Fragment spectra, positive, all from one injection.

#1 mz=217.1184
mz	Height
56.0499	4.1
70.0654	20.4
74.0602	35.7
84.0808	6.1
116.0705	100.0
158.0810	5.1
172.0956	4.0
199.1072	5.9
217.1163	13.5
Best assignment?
Putatively H-thr-pro-oh (C9H16N2O4, [M+H]+): CC(O)C(N)C(=O)N1CCCC1C(=O)O No standard was run, so an isomer is possible. Belongs to Carboxylic acids and derivatives. Retention 0.3 min.
Fragment ions: 217.1163 = precursor; 199.1072 = C9H15N2O3+ (loss of H2O); 158.0810 = C7H12NO3+ (loss of C2H5NO); 116.0705 = C5H10NO2+ (piece *N1CCCC1C(=O)O); 84.0808 = C5H10N+; 74.0602 = C3H8NO+; 70.0654 = C4H8N+ pyrrolinium (proline/pyrrolidine immonium); 56.0499 = C3H6N+

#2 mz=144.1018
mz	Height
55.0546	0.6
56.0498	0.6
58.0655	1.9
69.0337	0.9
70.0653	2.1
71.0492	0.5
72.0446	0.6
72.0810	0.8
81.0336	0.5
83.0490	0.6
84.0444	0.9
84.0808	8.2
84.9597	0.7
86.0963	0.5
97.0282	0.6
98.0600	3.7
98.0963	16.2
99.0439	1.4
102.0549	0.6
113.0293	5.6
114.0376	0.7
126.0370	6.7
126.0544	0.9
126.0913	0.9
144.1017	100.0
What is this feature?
Ion formula C7H14NO2+; adduct and structure open. Retention 0.4 min.
Fragment ions: 144.1017 = precursor; 126.0913 = C7H12NO+ (loss of H2O); 99.0439 = C5H7O2+ (loss of C2H7N); 98.0963 = C6H12N+ (loss of CH2O2); 98.0600 = C5H8NO+ (loss of C2H6O); 84.0808 = C5H10N+ (loss of C2H4O2); 84.0444 = C4H6NO+ (loss of C3H8O); 72.0810 = C4H10N+ (loss of C3H4O2); 70.0653 = C4H8N+ (loss of C3H6O2); 69.0337 = C4H5O+ (loss of C3H9NO); 58.0655 = C3H8N+ (loss of C4H6O2)

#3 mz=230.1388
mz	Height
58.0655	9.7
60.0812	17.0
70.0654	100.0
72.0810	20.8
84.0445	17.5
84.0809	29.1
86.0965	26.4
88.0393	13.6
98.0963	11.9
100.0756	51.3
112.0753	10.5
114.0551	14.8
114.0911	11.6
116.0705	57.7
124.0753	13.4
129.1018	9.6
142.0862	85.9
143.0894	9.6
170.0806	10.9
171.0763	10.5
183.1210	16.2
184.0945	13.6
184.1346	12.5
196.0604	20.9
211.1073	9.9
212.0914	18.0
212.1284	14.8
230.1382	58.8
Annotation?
Ion formula C11H20NO4+; adduct and structure open. Class: Carboxylic acids and derivatives. Retention 0.4 min.
Fragment ions: 230.1382 = precursor; 212.1284 = C11H18NO3+ (loss of H2O); 170.0806 = C8H12NO3+ (loss of C3H8O); 142.0862 = C7H12NO2+ (loss of C4H8O2); 124.0753 = C7H10NO+; 116.0705 = C5H10NO2+; 114.0911 = C6H12NO+; 114.0551 = C5H8NO2+; 112.0753 = C6H10NO+; 100.0756 = C5H10NO+; 98.0963 = C6H12N+; 88.0393 = C3H6NO2+; 86.0965 = C5H12N+; 84.0809 = C5H10N+; 84.0445 = C4H6NO+; 72.0810 = C4H10N+; 70.0654 = C4H8N+; 60.0812 = C3H10N+; 58.0655 = C3H8N+

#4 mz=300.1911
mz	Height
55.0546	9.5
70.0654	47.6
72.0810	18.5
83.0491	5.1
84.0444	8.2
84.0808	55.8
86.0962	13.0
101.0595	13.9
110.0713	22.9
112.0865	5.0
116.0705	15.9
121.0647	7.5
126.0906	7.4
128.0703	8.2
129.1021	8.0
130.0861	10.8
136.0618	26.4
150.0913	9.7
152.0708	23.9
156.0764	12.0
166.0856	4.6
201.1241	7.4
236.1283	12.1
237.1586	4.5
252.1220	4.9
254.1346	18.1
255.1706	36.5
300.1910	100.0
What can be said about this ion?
Ion formula probably C14H26N3O4+. Retention 0.5 min.
Fragment ions: 300.1910 = precursor; 255.1706 = C13H23N2O3+ (loss of CH3NO); 237.1586 = C13H21N2O2+ (loss of CH5NO2); 236.1283 = C13H18NO3+ (loss of CH8N2O); 201.1241 = C9H17N2O3+ (loss of C5H9NO); 166.0856 = C9H12NO2+; 156.0764 = C6H10N3O2+; 152.0708 = C8H10NO2+; 150.0913 = C9H12NO+; 130.0861 = C6H12NO2+; 129.1021 = C6H13N2O+; 128.0703 = C6H10NO2+; 126.0906 = C7H12NO+; 121.0647 = C8H9O+; 116.0705 = C5H10NO2+; 112.0865 = C5H10N3+; 110.0713 = C5H8N3+; 101.0595 = C5H9O2+; 86.0962 = C5H12N+; 84.0808 = C5H10N+; 84.0444 = C4H6NO+; 83.0491 = C5H7O+; 72.0810 = C4H10N+; 70.0654 = C4H8N+; 55.0546 = C4H7+

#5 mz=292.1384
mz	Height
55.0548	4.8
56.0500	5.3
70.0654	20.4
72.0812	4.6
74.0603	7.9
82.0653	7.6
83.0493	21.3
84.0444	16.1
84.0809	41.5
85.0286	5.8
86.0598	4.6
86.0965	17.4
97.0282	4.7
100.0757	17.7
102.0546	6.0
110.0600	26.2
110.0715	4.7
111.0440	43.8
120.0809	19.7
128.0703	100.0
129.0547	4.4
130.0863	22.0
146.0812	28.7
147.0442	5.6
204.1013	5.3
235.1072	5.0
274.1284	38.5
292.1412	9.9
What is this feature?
Formula only (level 4): C12H21NO7, [M+H]+. Retention 0.6 min.
Fragment ions: 292.1412 = precursor; 274.1284 = C12H20NO6+ (loss of H2O); 147.0442 = C9H7O2+; 146.0812 = C6H12NO3+; 130.0863 = C6H12NO2+; 129.0547 = C6H9O3+; 128.0703 = C6H10NO2+; 120.0809 = C8H10N+; 111.0440 = C6H7O2+; 110.0600 = C6H8NO+; 102.0546 = C4H8NO2+; 100.0757 = C5H10NO+; 97.0282 = C5H5O2+; 86.0965 = C5H12N+; 86.0598 = C4H8NO+; 85.0286 = C4H5O2+; 84.0809 = C5H10N+; 84.0444 = C4H6NO+; 83.0493 = C5H7O+; 82.0653 = C5H8N+; 74.0603 = C3H8NO+; 72.0812 = C4H10N+; 70.0654 = C4H8N+; 56.0500 = C3H6N+; 55.0548 = C4H7+

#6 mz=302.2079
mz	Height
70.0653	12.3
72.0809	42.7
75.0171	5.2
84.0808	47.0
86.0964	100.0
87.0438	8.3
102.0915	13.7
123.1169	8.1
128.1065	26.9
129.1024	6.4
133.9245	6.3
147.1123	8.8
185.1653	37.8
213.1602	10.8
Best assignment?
Likely formula C14H27N3O4 ([M+H]+, ion C14H28N3O4+). Retention 0.7 min.
Fragment ions: 213.1602 = C11H21N2O2+ (loss of C3H7NO2); 185.1653 = C10H21N2O+; 147.1123 = C6H15N2O2+; 129.1024 = C6H13N2O+; 128.1065 = C7H14NO+; 123.1169 = C9H15+; 102.0915 = C5H12NO+; 87.0438 = C4H7O2+; 86.0964 = C5H12N+; 84.0808 = C5H10N+; 72.0809 = C4H10N+; 70.0653 = C4H8N+

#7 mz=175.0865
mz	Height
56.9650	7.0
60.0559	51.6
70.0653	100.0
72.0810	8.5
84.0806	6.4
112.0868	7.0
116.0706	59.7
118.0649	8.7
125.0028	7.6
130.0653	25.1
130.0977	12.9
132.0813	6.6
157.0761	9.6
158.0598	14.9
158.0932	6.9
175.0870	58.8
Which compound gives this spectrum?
Ion formula C10H11N2O+; adduct and structure open. May be an in-source fragment. Retention 1.0 min.
Fragment ions: 175.0870 = precursor; 158.0598 = C10H8NO+ (loss of NH3); 157.0761 = C10H9N2+ (loss of H2O); 132.0813 = C9H10N+ (loss of HNCO); 130.0653 = C9H8N+ (loss of CH3NO); 118.0649 = C8H8N+ (loss of C2H3NO); 70.0653 = C4H8N+

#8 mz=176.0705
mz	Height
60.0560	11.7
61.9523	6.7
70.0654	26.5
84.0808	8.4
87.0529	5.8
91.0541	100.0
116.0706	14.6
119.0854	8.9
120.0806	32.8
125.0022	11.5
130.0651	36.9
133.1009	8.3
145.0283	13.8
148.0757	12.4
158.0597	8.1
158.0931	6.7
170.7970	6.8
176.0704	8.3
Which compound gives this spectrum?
Likely formula C10H9NO2 ([M+H]+, ion C10H10NO2+). Retention 2.1 min.
Fragment ions: 176.0704 = precursor; 158.0597 = C10H8NO+ (loss of H2O); 148.0757 = C9H10NO+ (loss of CO); 145.0283 = C9H5O2+ (loss of CH5N); 130.0651 = C9H8N+ (loss of CH2O2); 120.0806 = C8H10N+ (loss of C2O2); 91.0541 = C7H7+ (loss of C3H3NO2)
Possible structures for C10H11NO3 [M+H-H2O]+ (probability): Phenylacetylglycine, O=C(O)CNC(=O)Cc1ccccc1: 17%; other: 83%

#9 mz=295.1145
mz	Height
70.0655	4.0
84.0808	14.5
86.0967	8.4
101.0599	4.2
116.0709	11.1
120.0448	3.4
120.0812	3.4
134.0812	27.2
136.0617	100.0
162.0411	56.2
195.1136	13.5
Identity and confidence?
Likely formula C11H14N6O4 ([M+H]+, ion C11H15N6O4+). Retention 2.1 min.
Fragment ions: 162.0411 = C6H4N5O+; 136.0617 = C5H6N5+; 134.0812 = C5H12NO3+; 116.0709 = C5H10NO2+; 101.0599 = C5H9O2+; 86.0967 = C5H12N+; 84.0808 = C5H10N+
Possible structures for C11H14N6O4 [M+H]+ (probability): COC(=O)C(NC(=O)Nc1ncnc2nc[nH]c12)C(C)O (in silico): 21%; other: 79%

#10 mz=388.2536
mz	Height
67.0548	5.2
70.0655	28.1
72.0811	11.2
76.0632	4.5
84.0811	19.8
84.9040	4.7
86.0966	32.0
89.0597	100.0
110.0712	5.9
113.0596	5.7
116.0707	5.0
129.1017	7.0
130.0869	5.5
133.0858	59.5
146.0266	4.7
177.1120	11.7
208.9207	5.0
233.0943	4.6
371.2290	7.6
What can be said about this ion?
Ion formula C16H38NO9+; adduct and structure open. Class: Organooxygen compounds. Retention 2.5 min.
Fragment ions: 371.2290 = C16H35O9+ (loss of NH3); 177.1120 = C8H17O4+; 133.0858 = C6H13O3+; 113.0596 = C6H9O2+; 89.0597 = C4H9O2+; 67.0548 = C5H7+

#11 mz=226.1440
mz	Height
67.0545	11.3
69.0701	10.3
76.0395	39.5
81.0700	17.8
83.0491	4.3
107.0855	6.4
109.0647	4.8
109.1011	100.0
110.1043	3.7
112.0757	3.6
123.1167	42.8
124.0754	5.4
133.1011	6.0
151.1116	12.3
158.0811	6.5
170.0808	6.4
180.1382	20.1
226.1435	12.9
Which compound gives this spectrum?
Ion formula C12H20NO3+; adduct and structure open. Class: Carboxylic acids and derivatives. Retention 2.5 min.
Fragment ions: 226.1435 = precursor; 180.1382 = C11H18NO+ (loss of CH2O2); 170.0808 = C8H12NO3+ (loss of C4H8); 158.0811 = C7H12NO3+ (loss of C5H8); 151.1116 = C10H15O+ (loss of C2H5NO2); 133.1011 = C10H13+ (loss of C2H7NO3); 124.0754 = C7H10NO+; 123.1167 = C9H15+; 109.1011 = C8H13+; 109.0647 = C7H9O+; 107.0855 = C8H11+; 83.0491 = C5H7O+; 81.0700 = C6H9+; 76.0395 = C2H6NO2+; 69.0701 = C5H9+; 67.0545 = C5H7+

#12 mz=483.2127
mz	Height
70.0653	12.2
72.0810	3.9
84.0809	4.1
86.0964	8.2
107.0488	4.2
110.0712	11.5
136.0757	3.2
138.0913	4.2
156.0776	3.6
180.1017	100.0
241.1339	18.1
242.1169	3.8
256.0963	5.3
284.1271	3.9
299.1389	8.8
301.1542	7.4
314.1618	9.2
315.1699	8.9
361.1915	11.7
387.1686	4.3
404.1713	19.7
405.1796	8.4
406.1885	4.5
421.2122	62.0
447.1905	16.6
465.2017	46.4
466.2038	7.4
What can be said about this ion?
Likely formula C26H30N2O7 ([M+H]+, ion C26H31N2O7+). Retention 2.5 min.
Fragment ions: 465.2017 = C26H29N2O6+ (loss of H2O); 447.1905 = C26H27N2O5+ (loss of 2 H2O); 421.2122 = C25H29N2O4+ (loss of CH2O3); 405.1796 = C24H25N2O4+ (loss of C2H6O3); 404.1713 = C21H26NO7+ (loss of C5H5N); 387.1686 = C24H23N2O3+ (loss of C2H8O4); 361.1915 = C23H25N2O2+; 315.1699 = C18H23N2O3+; 301.1542 = C17H21N2O3+; 299.1389 = C17H19N2O3+; 256.0963 = C15H14NO3+; 241.1339 = C15H17N2O+; 180.1017 = C10H14NO2+; 138.0913 = C8H12NO+; 107.0488 = C7H7O+; 86.0964 = C5H12N+; 84.0809 = C5H10N+; 70.0653 = C4H8N+

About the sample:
Species: Mus musculus
MS platform: Q Exactive
This injection: strain: C57BL/6N; sleep: ad libitum; extract: methanol-water (1:1); treatment: BBS (control); time: pre sleep deprivation; latitude and longitude as deposited: 42.06 N, 87.67 W; method: C18 reverse phase, positive mode, Q Exactive; material: stool
Title: ONR Primary - Stool
Keywords: sleep, GNPS, ONR, Stool, Metabolomics
Repository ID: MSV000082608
